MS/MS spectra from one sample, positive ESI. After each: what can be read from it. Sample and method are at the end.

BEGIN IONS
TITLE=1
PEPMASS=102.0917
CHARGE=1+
56.0504 6 C3H6N+
57.0344 1
57.0708 2 C4H9+
58.0660 3 C3H8N+
59.0613 1
59.0738 1
60.0453 4 C2H6NO+
60.0646 1
69.9705 1
72.0816 1
74.0608 31 C3H8NO+
74.0972 5 C4H12N+
84.0451 1
85.0292 8
87.0686 1
102.0920 100 C5H12NO+ (precursor)
END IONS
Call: Ion formula C5H12NO+; adduct and structure open. Class: Carboxylic acids and derivatives. RT = 215 s

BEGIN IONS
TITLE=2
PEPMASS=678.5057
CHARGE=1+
60.0817 6 C3H10N+
71.0737 3
86.0971 29 C5H12N+
125.0003 20 C2H6O4P+
184.0738 100 C5H15NO4P+
END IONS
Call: Fragments are those of a phosphatidylcholine. Mass fits PC 28:0, C36H72NO8P, as [M+H]+. RT = 216 s

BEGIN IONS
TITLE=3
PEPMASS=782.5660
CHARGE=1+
55.0552 4 C4H7+
57.0708 8 C4H9+
60.0817 6 C3H10N+
67.0550 7 C5H7+
69.0707 5 C5H9+
71.0738 9
71.0863 6 C5H11+
79.0550 3
81.0707 8 C6H9+
83.0863 5 C6H11+
86.0972 54 C5H12N+
93.0706 4
95.0862 8 C7H11+
98.9850 4
104.1077 4
109.1017 4
125.0003 23
146.9822 29 C2H5NaO4P+
184.0739 100
185.0775 9
186.0786 4
599.5021 13 C37H68NaO4+
723.4937 11
782.5676 13 C42H82NNaO8P+ (precursor)
END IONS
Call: Ion formula C42H82NNaO8P+; adduct and structure open. Class: Glycerophospholipids. RT = 217 s

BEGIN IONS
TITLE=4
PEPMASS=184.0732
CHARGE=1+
60.0817 12 C3H10N+
71.0738 5
72.0816 4 C4H10N+
86.0972 60 C5H12N+
98.9849 8 H4O4P+
104.1077 2
125.0004 48 C2H6O4P+
184.0740 100 C5H15NO4P+ (precursor)
END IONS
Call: Ion formula C5H15NO4P+; adduct and structure open. Possibly formed in the source. RT = 217 s

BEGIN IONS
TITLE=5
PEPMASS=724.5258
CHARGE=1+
55.0552 13 C4H7+
57.0344 6 C3H5O+
67.0551 37 C5H7+
69.0707 14 C5H9+
79.0550 28 C6H7+
81.0707 27 C6H9+
83.0862 5 C6H11+
86.0972 5 C5H12N+
91.0550 34 C7H7+
93.0706 25 C7H9+
95.0862 22 C7H11+
97.0655 8 C6H9O+
105.0705 19 C8H9+
107.0862 8 C8H11+
109.1016 7 C8H13+
117.0705 8 C9H9+
119.0862 15 C9H11+
121.1015 10 C9H13+
129.0552 6 C6H9O3+
131.0860 7 C10H11+
133.1018 8 C10H13+
184.0741 6 C5H15NO4P+
203.1800 9 C15H23+
266.2848 12 C18H36N+
279.2681 6
361.2744 100 C23H37O3+
364.2619 37 C18H39NO4P+
583.5130 6 C39H67O3+
END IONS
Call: Ion formula C41H75NO7P+; adduct and structure open. RT = 217 s

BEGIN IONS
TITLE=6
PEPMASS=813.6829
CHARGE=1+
60.0817 5 C3H10N+
86.0972 24 C5H12N+
125.0003 17 C2H6O4P+
184.0739 100 C5H15NO4P+
END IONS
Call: SM 42:2;O2, C47H93N2O6P, [M+H]+; sphingomyelin by its class-specific fragments. Sum composition; the individual chains are not resolved. RT = 218 s

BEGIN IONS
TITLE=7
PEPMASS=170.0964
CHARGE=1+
65.0394 1 C5H5+
92.0502 17 C6H6N+
93.0580 22 C6H7N+•
133.0765 1
153.0703 1 C12H9+
170.0969 100 C12H12N+ (precursor)
END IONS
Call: Ion formula C12H12N+; adduct and structure open. RT = 219 s

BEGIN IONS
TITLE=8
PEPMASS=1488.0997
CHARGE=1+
125.0003 20 C2H6O4P+
184.0739 100 C5H15NO4P+
728.5226 4
734.5701 13
754.5380 12
760.5843 4
1488.1041 18 C82H157N2O16P2+ (precursor)
END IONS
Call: Best ion formula, uncertain: C82H157N2O16P2+. RT = 219 s

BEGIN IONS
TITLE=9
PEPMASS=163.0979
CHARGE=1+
54.0348 94 C3H4N+
67.0292 5 C3H3N2+
68.0505 5 C4H6N+
81.0455 73 C4H5N2+
81.0707 6 C6H9+
82.0533 78
91.0549 16
95.0610 17 C5H7N2+
95.0861 5
105.0343 9
107.0860 8
121.1019 7
122.0719 92 C6H8N3+
123.0796 39 C6H9N3+•
136.0869 20 C7H10N3+
140.0820 23
163.0983 100 C8H11N4+ (precursor)
END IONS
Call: Ion formula C8H11N4+; adduct and structure open. RT = 219 s

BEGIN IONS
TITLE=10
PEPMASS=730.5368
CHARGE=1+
60.0816 6 C3H10N+
71.0738 3
86.0971 30 C5H12N+
125.0003 20 C2H6O4P+
184.0738 100 C5H15NO4P+
END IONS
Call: Lipid: PC 32:2 (C40H76NO8P, [M+H]+). Sum composition; the individual chains are not resolved. RT = 221 s

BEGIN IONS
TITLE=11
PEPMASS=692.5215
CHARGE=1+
60.0817 6 C3H10N+
86.0971 29 C5H12N+
125.0003 18 C2H6O4P+
184.0739 100 C5H15NO4P+
END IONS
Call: Fragments are those of a phosphatidylcholine. Mass fits PC 29:0, C37H74NO8P, as [M+H]+. Only the total of carbons and double bonds is known. RT = 223 s

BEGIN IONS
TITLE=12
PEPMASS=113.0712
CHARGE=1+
54.0348 11 C3H4N+
70.0296 7 C3H4NO+
83.0612 100 C4H7N2+
96.0087 4
113.0715 10 C5H9N2O+ (precursor)
END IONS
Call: Ion formula C5H9N2O+; adduct and structure open. RT = 224 s.
Structure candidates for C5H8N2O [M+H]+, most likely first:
  2H-pyrimidin-1-ylmethanol, OCN1C=CC=NC1, p=24%
  N#CCCN1COC1 (in silico), p=3%
  not listed, p=73%

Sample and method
Organism: Mus musculus
MS platform: Q Exactive Plus
Treatment: influenza A virus infection
Latitude and longitude as deposited: 35.19 N, 97.44 W
Extract: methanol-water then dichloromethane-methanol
Health: influenza
Method: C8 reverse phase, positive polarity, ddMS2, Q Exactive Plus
Material: lung tissue
Data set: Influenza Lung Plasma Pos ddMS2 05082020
